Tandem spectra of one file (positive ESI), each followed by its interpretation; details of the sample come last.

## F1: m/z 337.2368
69.0703 28 C5H9+
81.0700 92 C6H9+
85.0287 20 C4H5O2+
93.0700 68 C7H9+
95.0858 100 C7H11+
105.0700 29 C8H9+
107.0855 79 C8H11+
109.1010 69 C8H13+
119.0857 32 C9H11+
120.0806 60
121.1010 53 C9H13+
123.0806 21 C8H11O+
123.1169 67 C9H15+
133.1009 25 C10H13+
135.1168 91 C10H15+
143.0949 20
145.0496 21 C6H9O4+
145.1010 31 C11H13+
147.1169 28 C11H15+
149.0964 20 C10H13O+
149.1327 28 C11H17+
159.1166 29 C12H15+
161.1324 31 C12H17+
163.1115 26 C11H15O+
165.0915 20 C10H13O2+
166.0861 67
173.1326 25 C13H17+
191.1431 62 C13H19O+
209.1532 22 C13H21O2+
235.1317 20
241.1958 20 C18H25+
283.2037 28
289.2154 25 C19H29O2+
301.2155 84 C20H29O2+
319.2267 60 C20H31O3+
337.2380 55 C20H33O4+ (precursor)
Result: Formula C20H32O4 ([M+H]+), rings plus double bonds: 5. No structure assigned. It comes off at 282 s.

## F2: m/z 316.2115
61.0402 16
67.0546 28 C5H7+
69.0703 15 C5H9+
81.0702 47 C6H9+
85.0286 92 C4H5O2+
93.0698 53 C7H9+
95.0856 45 C7H11+
99.0805 14 C6H11O+
105.0701 19 C8H9+
107.0852 38 C8H11+
109.1011 38 C8H13+
121.1015 23 C9H13+
123.1170 25 C9H15+
133.1010 34 C10H13+
135.0807 18 C9H11O+
135.1169 37 C10H15+
139.0756 18 C8H11O2+
148.0758 47 C9H10NO+
149.0594 49 C9H9O2+
149.1325 54 C11H17+
151.1121 16 C10H15O+
159.1172 17 C12H15+
161.1326 17 C12H17+
163.1481 40 C12H19+
169.1223 22 C10H17O2+
177.1279 22
187.1479 27 C14H19+
195.1383 78 C12H19O2+
196.1412 17
205.1589 34 C14H21O+
223.1695 100 C14H23O2+
252.1961 40 C15H26NO2+
255.1591 18 C14H23O4+
259.1899 69 C14H27O4+
270.2070 37 C15H28NO3+
298.2015 49 C16H28NO4+
Result: Likely formula C16H29NO5 ([M+H]+, ion C16H30NO5+). Confidence 0.82. It comes off at 283 s.
Possible structures for C16H29NO5 [M+H]+ (probability): 14-(carboxymethylamino)-14-oxotetradecanoic acid, O=C(O)CCCCCCCCCCCCC(=O)NCC(=O)O (in silico) (0.18); something else (0.82)

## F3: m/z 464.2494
55.0547 7 C4H7+
67.0546 10 C5H7+
69.0702 15 C5H9+
81.0700 18 C6H9+
83.0856 13 C6H11+
85.0286 9 C4H5O2+
93.0696 7 C7H9+
95.0856 22 C7H11+
97.1011 23 C7H13+
105.0701 6 C8H9+
107.0854 12 C8H11+
109.1012 20 C8H13+
117.0698 8 C9H9+
119.0856 47 C9H11+
121.1010 12 C9H13+
123.0807 6 C8H11O+
123.1167 22 C9H15+
133.1012 20 C10H13+
135.0807 8 C9H11O+
135.1168 8 C10H15+
137.0959 7 C9H13O+
147.1167 10 C11H15+
151.0754 18 C9H11O2+
151.1120 9 C10H15O+
161.0598 32 C10H9O2+
161.1328 9 C12H17+
165.0912 7 C10H13O2+
167.0705 8 C9H11O3+
189.1638 76 C14H21+
207.1745 43 C14H23O+
217.1591 7 C15H21O+
235.1693 83 C15H23O2+
253.1797 100 C15H25O3+
254.1829 8
271.1898 35 C15H27O4+
447.3467 6
Result: Likely formula C21H34O10 ([M+NH4]+, ion C21H38NO10+). Confidence 0.94. It comes off at 285 s.

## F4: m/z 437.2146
69.0703 9 C5H9+
81.0701 13 C6H9+
83.0856 7 C6H11+
93.0700 9 C7H9+
95.0858 12 C7H11+
107.0856 12 C8H11+
109.1011 13 C8H13+
119.0854 6 C9H11+
121.1012 9 C9H13+
123.1169 8 C9H15+
135.1169 11 C10H15+
141.0182 11 C6H5O4+
147.1168 6 C11H15+
181.0098 4
191.1794 22 C14H23+
199.0215 13 C6H8NaO6+
209.1900 24 C14H25O+
217.0319 24 C6H10NaO7+
227.2009 43 C14H27O2+
261.1823 100 C15H26NaO2+
262.1857 8
437.2092 33
Result: Likely formula C21H34O8 ([M+Na]+, ion C21H34NaO8+). Confidence 0.98. It comes off at 285 s.

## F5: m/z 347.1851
71.0494 32 C4H7O+
81.0701 48 C6H9+
93.0699 40 C7H9+
95.0856 90 C7H11+
105.0699 27 C8H9+
107.0855 58 C8H11+
109.1014 34 C8H13+
119.0857 62 C9H11+
121.1015 38 C9H13+
123.0805 66 C8H11O+
133.1011 50 C10H13+
135.0809 40 C9H11O+
137.0963 29 C9H13O+
145.1010 27 C11H13+
147.1170 26 C11H15+
157.1012 25 C12H13+
159.1169 41 C12H15+
161.0966 34 C11H13O+
169.0860 42 C9H13O3+
171.1169 69 C13H15+
173.0959 29 C12H13O+
175.1121 38 C12H15O+
183.1167 37 C14H15+
187.1122 30 C13H15O+
199.1121 27 C14H15O+
201.1268 27 C14H17O+
223.1486 45 C17H19+
237.1639 25 C18H21+
241.1588 40 C17H21O+
255.1742 29 C18H23O+
265.1575 44
283.1690 100 C19H23O2+
301.1796 54 C19H25O3+
311.1629 29 C20H23O3+
329.1750 32 C20H25O4+
347.1835 64 C20H27O5+ (precursor)
Result: The ion is C20H27O5+. Confidence 1.00. It comes off at 283 s.

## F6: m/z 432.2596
55.0547 10 C4H7+
67.0546 11 C5H7+
69.0702 31 C5H9+
76.0395 18
79.0544 9 C6H7+
81.0700 100 C6H9+
83.0493 61 C5H7O+
83.0857 12 C6H11+
91.0542 8 C7H7+
93.0699 48 C7H9+
95.0491 26 C6H7O+
95.0855 84 C7H11+
97.0648 13 C6H9O+
97.1011 9 C7H13+
105.0699 41 C8H9+
107.0855 62 C8H11+
109.1012 60 C8H13+
119.0855 53 C9H11+
121.1012 47 C9H13+
123.1168 34 C9H15+
133.1012 40 C10H13+
135.1168 60 C10H15+
141.0182 8 C6H5O4+
147.1168 69 C11H15+
149.1326 12 C11H17+
159.1169 7 C12H15+
161.1325 31 C12H17+
163.1481 15 C12H19+
175.1483 10 C13H19+
201.1637 8 C15H21+
203.1795 38 C15H23+
215.1797 8 C16H23+
221.1901 9 C15H25O+
321.2572 12
339.2687 15
414.3000 31
Result: Likely formula C21H34O8 ([M+NH4]+, ion C21H38NO8+). Confidence 0.91. It comes off at 284 s.

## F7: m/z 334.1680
55.0183 8 C3H3O+
69.0702 35 C5H9+
76.0219 54 C2H6NS+
81.0700 36 C6H9+
83.0857 23 C6H11+
84.0446 10 C4H6NO+
93.0702 22 C7H9+
95.0856 33 C7H11+
97.0650 9 C6H9O+
105.0700 7 C8H9+
107.0855 28 C8H11+
109.1014 34 C8H13+
110.1050 7
115.0367 66
118.0321 100 C4H8NOS+
121.1016 13 C9H13+
123.1167 12 C9H15+
130.0501 7 C5H8NO3+
131.0855 8 C10H11+
133.1012 25 C10H13+
135.1172 26 C10H15+
145.1013 11 C11H13+
146.0271 99 C5H8NO2S+
147.1174 8 C11H15+
150.1363 8
153.1275 71 C10H17O+
181.0858 8 C10H13O3+
228.1422 49 C12H22NOS+
237.1488 13 C14H21O3+
243.1355 33
252.1427 8 C14H22NOS+
255.2085 9
270.1528 10 C14H24NO2S+
274.1495 10
288.1628 8 C14H26NO3S+
315.1941 10
Result: Likely formula C15H27NO5S ([M+H]+, ion C15H28NO5S+). Class: Carboxylic acids and derivatives. Confidence 0.95. It comes off at 284 s.
Possible structures for C15H27NO5S [M+H]+ (probability): CCCCCCCC(CC(=O)O)SCC(NC(C)=O)C(=O)O (in silico) (0.11); CCCCCCCC(O)CC(=O)SCC(NC(C)=O)C(=O)O (in silico) (0.04); something else (0.85)

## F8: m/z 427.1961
57.0704 8 C4H9+
69.0703 23 C5H9+
71.0857 8 C5H11+
73.0652 8 C4H9O+
79.0543 4 C6H7+
81.0700 17 C6H9+
85.0285 20 C4H5O2+
95.0855 8 C7H11+
105.0333 5 C7H5O+
109.1011 7 C8H13+
111.1169 60 C8H15+
114.0667 6
119.0858 6 C9H11+
121.1010 6 C9H13+
123.0441 100 C7H7O2+
123.1170 5 C9H15+
129.1274 81 C8H17O+
135.0806 5 C9H11O+
135.1165 6 C10H15+
141.0184 32 C6H5O4+
149.0958 5 C10H13O+
165.0908 17 C10H13O2+
205.1218 4 C13H17O2+
209.1171 94 C12H17O3+
215.1799 5 C16H23+
233.1901 17 C16H25O+
251.1273 16 C14H19O4+
251.2000 18 C16H27O2+
269.1378 5 C14H21O5+
367.1407 6
409.1492 8
Result: Likely formula C21H30O9 ([M+H]+, ion C21H31O9+). Confidence 0.96. It comes off at 281 s.

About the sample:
Species: Homo sapiens
Mass spectrometer: Q Exactive
Run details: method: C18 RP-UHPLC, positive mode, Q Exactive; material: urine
Project: IIN - Seed Urine Data
